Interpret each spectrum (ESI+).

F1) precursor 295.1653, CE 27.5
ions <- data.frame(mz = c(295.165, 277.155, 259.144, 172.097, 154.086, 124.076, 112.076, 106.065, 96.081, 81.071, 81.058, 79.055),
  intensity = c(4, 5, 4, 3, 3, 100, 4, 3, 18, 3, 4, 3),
  assignment = c("C15H23N2O4+ (precursor)", "C15H21N2O3+ loss of H2O", "C15H19N2O2+ loss of 2 H2O", NA, NA, "C7H10NO+", NA, NA, "C6H10N+", NA, NA, NA))
-> Composition C15H23N2O4+; not identified further. Estimated probability 1.00.

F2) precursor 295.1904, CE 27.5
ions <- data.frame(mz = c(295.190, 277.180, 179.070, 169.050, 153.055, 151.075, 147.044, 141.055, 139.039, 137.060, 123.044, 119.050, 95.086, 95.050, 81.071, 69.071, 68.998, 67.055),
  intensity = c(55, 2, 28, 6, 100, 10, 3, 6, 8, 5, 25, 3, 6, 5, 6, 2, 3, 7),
  assignment = c("C17H27O4+ (precursor)", NA, "C10H11O3+", "C8H9O4+", "C8H9O3+", "C9H11O2+", NA, "C7H9O3+", "C7H7O3+", "C8H9O2+", "C7H7O2+", NA, "C7H11+", "C6H7O+", "C6H9+", NA, NA, "C5H7+"))
-> Ion C17H27O4+, likely [M+H]+ of C17H26O4; structure open. Likely class: Organooxygen compounds. Estimated probability 0.99.

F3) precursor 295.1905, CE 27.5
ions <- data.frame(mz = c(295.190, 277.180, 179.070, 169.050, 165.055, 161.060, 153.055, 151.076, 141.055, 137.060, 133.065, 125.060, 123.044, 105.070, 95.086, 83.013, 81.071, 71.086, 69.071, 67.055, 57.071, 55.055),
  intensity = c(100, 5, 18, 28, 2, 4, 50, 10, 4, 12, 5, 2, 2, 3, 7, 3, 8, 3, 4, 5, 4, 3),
  assignment = c("C17H27O4+ (precursor)", "C17H25O3+ loss of H2O", "C10H11O3+", "C8H9O4+", "C9H9O3+", "C10H9O2+", "C8H9O3+", "C9H11O2+", "C7H9O3+", "C8H9O2+", "C9H9O+", "C7H9O2+", "C7H7O2+", "C8H9+", "C7H11+", "C4H3O2+", "C6H9+", "C5H11+", "C5H9+", "C5H7+", "C4H9+", "C4H7+"))
-> Ion C17H27O4+, likely [M+H]+ of C17H26O4; structure open. Likely class: Organooxygen compounds. Estimated probability 1.00.

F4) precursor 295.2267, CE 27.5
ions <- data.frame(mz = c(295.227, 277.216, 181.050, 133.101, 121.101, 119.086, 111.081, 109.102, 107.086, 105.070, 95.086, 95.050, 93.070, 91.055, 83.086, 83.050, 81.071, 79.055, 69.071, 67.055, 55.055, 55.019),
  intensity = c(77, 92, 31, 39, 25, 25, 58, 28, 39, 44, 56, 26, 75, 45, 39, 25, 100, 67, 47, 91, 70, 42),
  assignment = c("C18H31O3+ (precursor)", "C18H29O2+ loss of H2O", NA, "C10H13+", "C9H13+", "C9H11+", "C7H11O+", "C8H13+", "C8H11+", "C8H9+", "C7H11+", "C6H7O+", "C7H9+", "C7H7+", "C6H11+", "C5H7O+", "C6H9+", "C6H7+", "C5H9+", "C5H7+", "C4H7+", "C3H3O+"))
-> Composition C18H31O3+; not identified further. Estimated probability 1.00.

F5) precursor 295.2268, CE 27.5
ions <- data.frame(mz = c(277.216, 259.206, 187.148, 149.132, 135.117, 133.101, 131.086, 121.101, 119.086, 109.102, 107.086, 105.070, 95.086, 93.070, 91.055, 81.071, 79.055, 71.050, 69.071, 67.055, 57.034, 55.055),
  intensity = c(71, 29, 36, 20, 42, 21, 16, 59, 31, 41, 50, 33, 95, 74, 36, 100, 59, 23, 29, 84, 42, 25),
  assignment = c("C18H29O2+ loss of H2O", "C18H27O+ loss of 2 H2O", NA, "C11H17+", "C10H15+", "C10H13+", "C10H11+", "C9H13+", "C9H11+", "C8H13+", "C8H11+", "C8H9+", "C7H11+", "C7H9+", "C7H7+", "C6H9+", "C6H7+", "C4H7O+", "C5H9+", "C5H7+", "C3H5O+", "C4H7+"))
-> Composition C18H31O3+; not identified further. Estimated probability 1.00.

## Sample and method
Species named by the depositors: Syzygium hancei
MS platform: Q Exactive
Title: Reference metabolome of Syzygium hancei, several tissues, redundant spectra removed
